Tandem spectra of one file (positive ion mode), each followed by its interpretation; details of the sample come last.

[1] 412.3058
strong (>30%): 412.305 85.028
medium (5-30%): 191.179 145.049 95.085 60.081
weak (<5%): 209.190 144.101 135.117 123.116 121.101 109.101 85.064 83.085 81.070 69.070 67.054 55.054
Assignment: Lipid: CAR 16:2;O (C23H41NO5, [M+H]+). The places of the oxygens and of any double bond are not determined.
Assigned peaks: 412.305 C23H42NO5+ precursor; 191.179 C14H23+; 145.049 C6H9O4+; 144.101 C7H14NO2+; 135.117 C10H15+; 121.101 C9H13+; 109.101 C8H13+; 95.085 C7H11+; 85.028 C4H5O2+; 81.070 C6H9+; 69.070 C5H9+; 67.054 C5H7+; 60.081 C3H10N+

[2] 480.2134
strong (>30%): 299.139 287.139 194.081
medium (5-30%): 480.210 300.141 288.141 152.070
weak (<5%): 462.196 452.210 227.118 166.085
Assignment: C26H30N3O6+; most likely C26H29N3O6 as [M+H]+. No structure assigned. Likely class: Tetrapyrroles and derivatives.
Candidates for C26H29N3O6 [M+H]+, with the chance of each: C=CC1=C(C)C(=Cc2[nH]c(Cc3[nH]c(C=O)c(C)c3CCC(=O)O)c(CCC(=O)O)c2C)NC1=O 0.22; C=CC1=C(C)C(=O)NC1=Cc1[nH]c(Cc2[nH]c(C=O)c(C)c2CCC(=O)O)c(CCC(=O)O)c1C 0.18; other 0.60
Assigned peaks: 480.210 C26H30N3O6+ precursor; 299.139 C17H19N2O3+ (loss of C9H11NO3); 287.139 C16H19N2O3+ (loss of C10H11NO3); 194.081 C10H12NO3+; 152.070 C8H10NO2+

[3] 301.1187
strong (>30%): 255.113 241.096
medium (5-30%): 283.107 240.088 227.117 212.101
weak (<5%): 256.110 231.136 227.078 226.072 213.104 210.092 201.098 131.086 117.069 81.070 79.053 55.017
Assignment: C16H17N2O4+; most likely C16H16N2O4 as [M+H]+. No structure assigned.
Candidates for C16H16N2O4 [M+H]+, with the chance of each: C=CC1=C(C)C(=CC2=C(C)C(=CCC(=O)O)C(=O)N2)NC1=O (in silico) 0.05; C=CC1=C(C)C(=O)NC1=CC1=C(C)C(=CCC(=O)O)C(=O)N1 (in silico) 0.05; other 0.90
Assigned peaks: 283.107 C16H15N2O3+ (loss of H2O); 255.113 C15H15N2O2+ (loss of CH2O2); 241.096 C14H13N2O2+ (loss of C2H4O2); 240.088 C14H12N2O2+•; 227.117 C14H15N2O+ (loss of C2H2O3); 210.092 C14H12NO+ (loss of C2H5NO3); 117.069 C9H9+ (loss of C7H8N2O4); 81.070 C6H9+

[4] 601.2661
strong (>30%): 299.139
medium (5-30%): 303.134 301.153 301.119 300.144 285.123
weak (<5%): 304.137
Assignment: Ion formula C33H37N4O7+; adduct and structure open. Likely class: Tetrapyrroles and derivatives.
Assigned peaks: 303.134 C16H19N2O4+; 301.153 C17H21N2O3+; 301.119 C16H17N2O4+; 299.139 C17H19N2O3+; 285.123 C16H17N2O3+

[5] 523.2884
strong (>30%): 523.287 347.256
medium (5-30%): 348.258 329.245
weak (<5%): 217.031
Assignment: C26H44NaO9+; most likely C26H44O9 as [M+Na]+. No structure assigned.
Assigned peaks: 523.287 C26H44NaO9+ precursor; 347.256 C20H36NaO3+ (loss of C6H8O6); 329.245 C20H34NaO2+ (loss of C6H10O7); 217.031 C6H10NaO7+

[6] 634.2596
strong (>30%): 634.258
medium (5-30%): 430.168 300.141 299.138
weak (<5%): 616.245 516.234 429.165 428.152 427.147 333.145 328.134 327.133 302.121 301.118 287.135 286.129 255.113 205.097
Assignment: C32H34F2N7O5+ fits the precursor and fragments; [M+H]+ of C32H33F2N7O5. Structure not assigned.
Assigned peaks: 634.258 C32H34F2N7O5+ precursor; 616.245 C32H32F2N7O4+ (loss of H2O); 299.138 C17H19N2O3+; 205.097 C11H13N2O2+

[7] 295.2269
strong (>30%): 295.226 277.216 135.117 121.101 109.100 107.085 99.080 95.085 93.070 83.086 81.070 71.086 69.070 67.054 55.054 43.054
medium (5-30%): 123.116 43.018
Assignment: Ion formula C18H31O3+; adduct and structure open.
Assigned peaks: 295.226 C18H31O3+ precursor; 277.216 C18H29O2+ (loss of H2O); 135.117 C10H15+ (loss of C8H16O3); 123.116 C9H15+ (loss of C9H16O3); 121.101 C9H13+ (loss of C9H18O3); 109.100 C8H13+ (loss of C10H18O3); 107.085 C8H11+ (loss of C10H20O3); 99.080 C6H11O+ (loss of C12H20O2); 95.085 C7H11+; 93.070 C7H9+; 83.086 C6H11+; 81.070 C6H9+; 71.086 C5H11+; 69.070 C5H9+; 67.054 C5H7+; 55.054 C4H7+; 43.054 C3H7+; 43.018 C2H3O+

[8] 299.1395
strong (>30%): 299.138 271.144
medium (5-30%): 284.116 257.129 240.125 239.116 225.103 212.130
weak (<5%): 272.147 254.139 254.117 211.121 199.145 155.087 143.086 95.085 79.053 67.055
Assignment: The ion is best explained as C17H19N2O3+. Possibly an in-source product of scan 2.
Assigned peaks: 299.138 C17H19N2O3+ precursor; 284.116 C16H16N2O3+•; 271.144 C16H19N2O2+ (loss of CO); 257.129 C15H17N2O2+ (loss of C2H2O); 254.117 C16H16NO2+ (loss of CH3NO); 240.125 C15H16N2O+•; 239.116 C15H15N2O+ (loss of C2H4O2); 225.103 C14H13N2O+ (loss of C3H6O2); 212.130 C14H16N2+•; 143.086 C11H11+ (loss of C6H8N2O3); 95.085 C7H11+; 79.053 C6H7+; 67.055 C5H7+

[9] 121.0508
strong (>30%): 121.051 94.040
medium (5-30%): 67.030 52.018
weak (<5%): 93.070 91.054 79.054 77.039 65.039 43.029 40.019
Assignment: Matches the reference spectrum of Purine. Formula C5H4N4, ion [M+H]+, structure c1ncc2nc[nH]c2n1. (Organoheterocyclic compounds > Imidazopyrimidines). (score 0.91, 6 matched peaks).
Assigned peaks: 121.051 C5H5N4+ precursor; 94.040 C4H4N3+ (loss of HCN); 67.030 C3H3N2+ (loss of C2H2N2); 52.018 C3H2N+ (loss of C2H3N3); 40.019 C2H2N+ (loss of C3H3N3)

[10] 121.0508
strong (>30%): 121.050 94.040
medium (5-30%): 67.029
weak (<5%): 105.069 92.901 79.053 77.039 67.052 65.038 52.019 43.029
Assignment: [M+H]+, C5H4N4, c1ncc2nc[nH]c2n1, Purine [level 2] Regioisomers cannot be ruled out by MS2. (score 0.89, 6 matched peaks).
Assigned peaks: 121.050 C5H5N4+ precursor; 94.040 C4H4N3+ (loss of HCN); 67.029 C3H3N2+ (loss of C2H2N2)

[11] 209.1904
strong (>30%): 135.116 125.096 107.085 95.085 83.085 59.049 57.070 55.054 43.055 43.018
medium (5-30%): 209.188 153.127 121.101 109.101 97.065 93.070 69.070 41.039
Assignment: Ion formula C14H25O+; adduct and structure open.
Assigned peaks: 209.188 C14H25O+ precursor; 153.127 C10H17O+ (loss of C4H8); 135.116 C10H15+ (loss of C4H10O); 125.096 C8H13O+ (loss of C6H12); 121.101 C9H13+ (loss of C5H12O); 109.101 C8H13+ (loss of C6H12O); 107.085 C8H11+ (loss of C6H14O); 97.065 C6H9O+ (loss of C8H16); 95.085 C7H11+ (loss of C7H14O); 93.070 C7H9+ (loss of C7H16O); 83.085 C6H11+ (loss of C8H14O); 69.070 C5H9+ (loss of C9H16O); 59.049 C3H7O+ (loss of C11H18); 57.070 C4H9+ (loss of C10H16O); 55.054 C4H7+ (loss of C10H18O); 43.055 C3H7+ (loss of C11H18O); 43.018 C2H3O+ (loss of C12H22); 41.039 C3H5+ (loss of C11H20O)

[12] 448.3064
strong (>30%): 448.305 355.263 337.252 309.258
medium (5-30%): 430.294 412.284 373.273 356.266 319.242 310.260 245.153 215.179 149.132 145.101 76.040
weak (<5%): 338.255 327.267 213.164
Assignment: Ion formula C26H42NO5+; adduct and structure open. Likely class: Steroids and steroid derivatives.
Assigned peaks: 448.305 C26H42NO5+ precursor; 430.294 C26H40NO4+ (loss of H2O); 412.284 C26H38NO3+ (loss of 2 H2O); 373.273 C24H37O3+ (loss of C2H5NO2); 355.263 C24H35O2+ (loss of C2H7NO3); 337.252 C24H33O+ (loss of C2H9NO4); 319.242 C24H31+ (loss of C2H11NO5); 309.258 C23H33+ (loss of C3H9NO5); 245.153 C16H21O2+; 215.179 C16H23+; 149.132 C11H17+; 145.101 C11H13+; 76.040 C2H6NO2+

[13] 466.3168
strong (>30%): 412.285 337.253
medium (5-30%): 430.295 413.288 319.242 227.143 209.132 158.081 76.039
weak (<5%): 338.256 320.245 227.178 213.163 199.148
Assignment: Neutral formula C26H43NO6 ([M+H]+); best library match glycocholic acid, SMILES CC(CCC(=O)NCC(=O)O)C1CCC2C3C(O)CC4CC(O)CCC4(C)C3CC(O)C12C. Isomers are not excluded. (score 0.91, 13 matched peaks).
Assigned peaks: 430.295 C26H40NO4+ (loss of 2 H2O); 412.285 C26H38NO3+ (loss of 3 H2O); 337.253 C24H33O+ (loss of C2H11NO5); 319.242 C24H31+ (loss of C2H13NO6); 227.178 C17H23+; 227.143 C16H19O+; 213.163 C16H21+; 209.132 C16H17+; 199.148 C15H19+; 158.081 C7H12NO3+ (*C(C)CCC(=O)NCC(=O)O); 76.039 C2H6NO2+

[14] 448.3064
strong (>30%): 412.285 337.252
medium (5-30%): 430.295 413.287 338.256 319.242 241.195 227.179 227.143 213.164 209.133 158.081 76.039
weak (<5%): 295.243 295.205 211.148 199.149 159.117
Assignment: glycocholic acid, C26H43NO6, [M+H-H2O]+, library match (level 2). SMILES OC(=O)CNC(=O)CCC(C)C1CCC2C3C(O)CC4CC(O)CCC4(C)C3CC(O)C12C A positional isomer or stereoisomer could give the same spectrum.
Assigned peaks: 430.295 C26H40NO4+ (loss of H2O); 412.285 C26H38NO3+ (loss of 2 H2O); 337.252 C24H33O+ (loss of C2H9NO4); 319.242 C24H31+ (loss of C2H11NO5); 295.243 C22H31+ (loss of C4H11NO5); 241.195 C18H25+; 227.179 C17H23+; 227.143 C16H19O+; 213.164 C16H21+; 211.148 C16H19+; 209.133 C16H17+; 199.149 C15H19+; 159.117 C12H15+; 158.081 C7H12NO3+ (*C(C)CCC(=O)NCC(=O)O); 76.039 C2H6NO2+

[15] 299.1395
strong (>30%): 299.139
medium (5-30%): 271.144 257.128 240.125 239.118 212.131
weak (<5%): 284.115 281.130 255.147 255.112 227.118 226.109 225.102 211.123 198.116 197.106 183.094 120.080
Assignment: The ion is best explained as C17H19N2O3+.
Assigned peaks: 299.139 C17H19N2O3+ precursor; 284.115 C16H16N2O3+•; 271.144 C16H19N2O2+ (loss of CO); 257.128 C15H17N2O2+ (loss of C2H2O); 255.112 C15H15N2O2+ (loss of C2H4O); 240.125 C15H16N2O+•; 239.118 C15H15N2O+ (loss of C2H4O2); 227.118 C14H15N2O+ (loss of C3H4O2); 226.109 C14H14N2O+•; 225.102 C14H13N2O+ (loss of C3H6O2); 212.131 C14H16N2+•; 211.123 C14H15N2+ (loss of C3H4O3); 197.106 C13H13N2+ (loss of C4H6O3); 120.080 C8H10N+ (loss of C9H9NO3)

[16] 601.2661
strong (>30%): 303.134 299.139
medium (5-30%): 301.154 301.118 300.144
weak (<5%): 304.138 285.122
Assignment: Ion formula C33H37N4O7+; adduct and structure open. Likely class: Tetrapyrroles and derivatives.
Assigned peaks: 303.134 C16H19N2O4+; 301.154 C17H21N2O3+; 301.118 C16H17N2O4+; 299.139 C17H19N2O3+; 285.122 C16H17N2O3+

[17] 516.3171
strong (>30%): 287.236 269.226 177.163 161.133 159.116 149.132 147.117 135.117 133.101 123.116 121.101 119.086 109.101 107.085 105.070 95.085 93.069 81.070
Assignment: C26H46NO9+; most likely C26H42O9 as [M+NH4]+. No structure assigned.
Assigned peaks: 287.236 C20H31O+; 269.226 C20H29+; 177.163 C13H21+; 161.133 C12H17+; 159.116 C12H15+; 149.132 C11H17+; 147.117 C11H15+; 135.117 C10H15+; 133.101 C10H13+; 123.116 C9H15+; 121.101 C9H13+; 119.086 C9H11+; 109.101 C8H13+; 107.085 C8H11+; 105.070 C8H9+; 95.085 C7H11+; 93.069 C7H9+; 81.070 C6H9+

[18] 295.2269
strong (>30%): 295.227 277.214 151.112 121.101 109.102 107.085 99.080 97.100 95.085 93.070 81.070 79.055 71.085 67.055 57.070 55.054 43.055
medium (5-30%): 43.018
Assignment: Ion formula C18H31O3+; adduct and structure open.
Assigned peaks: 295.227 C18H31O3+ precursor; 151.112 C10H15O+ (loss of C8H16O2); 121.101 C9H13+ (loss of C9H18O3); 109.102 C8H13+ (loss of C10H18O3); 107.085 C8H11+ (loss of C10H20O3); 99.080 C6H11O+ (loss of C12H20O2); 97.100 C7H13+ (loss of C11H18O3); 95.085 C7H11+; 93.070 C7H9+; 81.070 C6H9+; 71.085 C5H11+; 67.055 C5H7+; 57.070 C4H9+; 55.054 C4H7+; 43.055 C3H7+; 43.018 C2H3O+

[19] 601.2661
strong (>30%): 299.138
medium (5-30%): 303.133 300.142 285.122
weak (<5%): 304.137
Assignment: Ion formula C33H37N4O7+; adduct and structure open.
Assigned peaks: 303.133 C16H19N2O4+; 299.138 C17H19N2O3+; 285.122 C16H17N2O3+

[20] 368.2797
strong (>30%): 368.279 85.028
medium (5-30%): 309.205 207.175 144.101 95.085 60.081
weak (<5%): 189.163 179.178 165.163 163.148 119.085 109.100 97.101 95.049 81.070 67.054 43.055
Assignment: CAR 14:2, C21H37NO4, [M+H]+; acylcarnitine by its class-specific fragments. The chain is known only by its carbons and double bonds.
Assigned peaks: 368.279 C21H38NO4+ precursor; 309.205 C18H29O4+ (loss of C3H9N); 207.175 C14H23O+ (loss of C7H15NO3); 189.163 C14H21+ (loss of C7H17NO4); 144.101 C7H14NO2+; 109.100 C8H13+; 95.085 C7H11+; 85.028 C4H5O2+; 60.081 C3H10N+

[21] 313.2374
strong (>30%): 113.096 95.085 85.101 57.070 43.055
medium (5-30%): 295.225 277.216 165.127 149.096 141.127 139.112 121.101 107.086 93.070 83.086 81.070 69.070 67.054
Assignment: Ion formula C18H33O4+; adduct and structure open.
Assigned peaks: 277.216 C18H29O2+ (loss of 2 H2O); 165.127 C11H17O+ (loss of C7H16O3); 149.096 C10H13O+ (loss of C8H20O3); 141.127 C9H17O+ (loss of C9H16O3); 139.112 C9H15O+ (loss of C9H18O3); 121.101 C9H13+ (loss of C9H20O4); 113.096 C7H13O+; 107.086 C8H11+; 95.085 C7H11+; 93.070 C7H9+; 85.101 C6H13+; 83.086 C6H11+; 81.070 C6H9+; 69.070 C5H9+; 67.054 C5H7+; 57.070 C4H9+; 43.055 C3H7+

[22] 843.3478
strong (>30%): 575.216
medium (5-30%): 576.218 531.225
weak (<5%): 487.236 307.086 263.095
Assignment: Unassigned.

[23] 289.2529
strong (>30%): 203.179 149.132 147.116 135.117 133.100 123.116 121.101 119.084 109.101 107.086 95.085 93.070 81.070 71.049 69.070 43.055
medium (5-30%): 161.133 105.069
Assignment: Ion formula C20H33O+; adduct and structure open.
Assigned peaks: 203.179 C15H23+ (loss of C5H10O); 161.133 C12H17+ (loss of C8H16O); 149.132 C11H17+ (loss of C9H16O); 147.116 C11H15+ (loss of C9H18O); 135.117 C10H15+ (loss of C10H18O); 133.100 C10H13+ (loss of C10H20O); 123.116 C9H15+ (loss of C11H18O); 121.101 C9H13+ (loss of C11H20O); 109.101 C8H13+ (loss of C12H20O); 107.086 C8H11+ (loss of C12H22O); 105.069 C8H9+ (loss of C12H24O); 95.085 C7H11+ (loss of C13H22O); 93.070 C7H9+ (loss of C13H24O); 81.070 C6H9+; 71.049 C4H7O+; 69.070 C5H9+; 43.055 C3H7+

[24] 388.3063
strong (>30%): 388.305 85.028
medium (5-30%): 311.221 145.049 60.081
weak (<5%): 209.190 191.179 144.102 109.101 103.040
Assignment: Fragments are those of a acylcarnitine. Mass fits CAR 14:0;O, C21H41NO5, as [M+H]+. Only the carbons, unsaturation and extra oxygens of the chain are known.
Assigned peaks: 388.305 C21H42NO5+ precursor; 311.221 C18H31O4+ (loss of C3H11NO); 145.049 C6H9O4+; 144.102 C7H14NO2+; 85.028 C4H5O2+; 60.081 C3H10N+

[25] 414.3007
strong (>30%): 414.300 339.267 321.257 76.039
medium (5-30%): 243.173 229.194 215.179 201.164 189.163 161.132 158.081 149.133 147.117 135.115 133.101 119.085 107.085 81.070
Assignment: Ion formula C26H40NO3+; adduct and structure open. Likely class: Steroids and steroid derivatives.
Assigned peaks: 414.300 C26H40NO3+ precursor; 339.267 C24H35O+ (loss of C2H5NO2); 321.257 C24H33+ (loss of C2H7NO3); 243.173 C17H23O+ (loss of C9H17NO2); 229.194 C17H25+ (loss of C9H15NO3); 215.179 C16H23+ (loss of C10H17NO3); 201.164 C15H21+; 189.163 C14H21+; 161.132 C12H17+; 158.081 C7H12NO3+; 149.133 C11H17+; 147.117 C11H15+; 133.101 C10H13+; 119.085 C9H11+; 107.085 C8H11+; 81.070 C6H9+; 76.039 C2H6NO2+

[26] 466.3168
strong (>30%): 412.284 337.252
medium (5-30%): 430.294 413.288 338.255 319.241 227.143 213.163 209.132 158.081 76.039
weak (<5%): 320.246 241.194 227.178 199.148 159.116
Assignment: Putatively glycocholic acid (C26H43NO6, [M+H]+): CC(CCC(=O)NCC(=O)O)C1CCC2C3C(O)CC4CC(O)CCC4(C)C3CC(O)C12C. (Lipids and lipid-like molecules / Steroids and steroid derivatives). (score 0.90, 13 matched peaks).
Assigned peaks: 430.294 C26H40NO4+ (loss of 2 H2O); 412.284 C26H38NO3+ (loss of 3 H2O); 337.252 C24H33O+ (loss of C2H11NO5); 319.241 C24H31+ (loss of C2H13NO6); 241.194 C18H25+; 227.178 C17H23+; 227.143 C16H19O+; 213.163 C16H21+; 209.132 C16H17+; 199.148 C15H19+; 159.116 C12H15+; 158.081 C7H12NO3+ (*C(C)CCC(=O)NCC(=O)O); 76.039 C2H6NO2+

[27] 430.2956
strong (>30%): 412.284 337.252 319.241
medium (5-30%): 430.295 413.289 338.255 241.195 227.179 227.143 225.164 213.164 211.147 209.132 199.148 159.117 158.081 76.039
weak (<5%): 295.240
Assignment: Neutral formula C26H43NO6 ([M+H-2H2O]+); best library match glycocholic acid, SMILES CC(CCC(=O)NCC(=O)O)C1CCC2C3C(O)CC4CC(O)CCC4(C)C3CC(O)C12C.
Assigned peaks: 430.295 C26H40NO4+ precursor; 412.284 C26H38NO3+ (loss of H2O); 337.252 C24H33O+ (loss of C2H7NO3); 319.241 C24H31+ (loss of C2H9NO4); 241.195 C18H25+ (loss of C8H15NO4); 227.179 C17H23+; 227.143 C16H19O+; 225.164 C17H21+; 213.164 C16H21+; 209.132 C16H17+; 199.148 C15H19+; 159.117 C12H15+; 158.081 C7H12NO3+ (*C(C)CCC(=O)NCC(=O)O); 76.039 C2H6NO2+

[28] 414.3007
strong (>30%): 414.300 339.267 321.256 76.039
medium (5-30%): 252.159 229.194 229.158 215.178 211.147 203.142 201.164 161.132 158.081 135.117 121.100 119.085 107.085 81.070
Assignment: Ion formula C26H40NO3+; adduct and structure open. Likely class: Steroids and steroid derivatives.
Assigned peaks: 414.300 C26H40NO3+ precursor; 339.267 C24H35O+ (loss of C2H5NO2); 321.256 C24H33+ (loss of C2H7NO3); 252.159 C14H22NO3+ (loss of C12H18); 229.158 C16H21O+ (loss of C10H19NO2); 215.178 C16H23+ (loss of C10H17NO3); 203.142 C14H19O+; 201.164 C15H21+; 161.132 C12H17+; 158.081 C7H12NO3+; 135.117 C10H15+; 121.100 C9H13+; 119.085 C9H11+; 107.085 C8H11+; 81.070 C6H9+; 76.039 C2H6NO2+

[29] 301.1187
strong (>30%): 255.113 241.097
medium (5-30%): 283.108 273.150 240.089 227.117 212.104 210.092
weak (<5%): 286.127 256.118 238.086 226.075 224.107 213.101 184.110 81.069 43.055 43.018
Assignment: C16H17N2O4+; most likely C16H16N2O4 as [M+H]+. No structure assigned.
Assigned peaks: 283.108 C16H15N2O3+ (loss of H2O); 255.113 C15H15N2O2+ (loss of CH2O2); 241.097 C14H13N2O2+ (loss of C2H4O2); 227.117 C14H15N2O+ (loss of C2H2O3); 210.092 C14H12NO+ (loss of C2H5NO3)

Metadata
Species: Homo sapiens
Mass spectrometer: 6545 Q-TOF LC/MS
Dose: 30 uL injection
Dataset: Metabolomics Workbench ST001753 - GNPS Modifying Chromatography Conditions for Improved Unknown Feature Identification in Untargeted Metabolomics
Keywords: GNPS
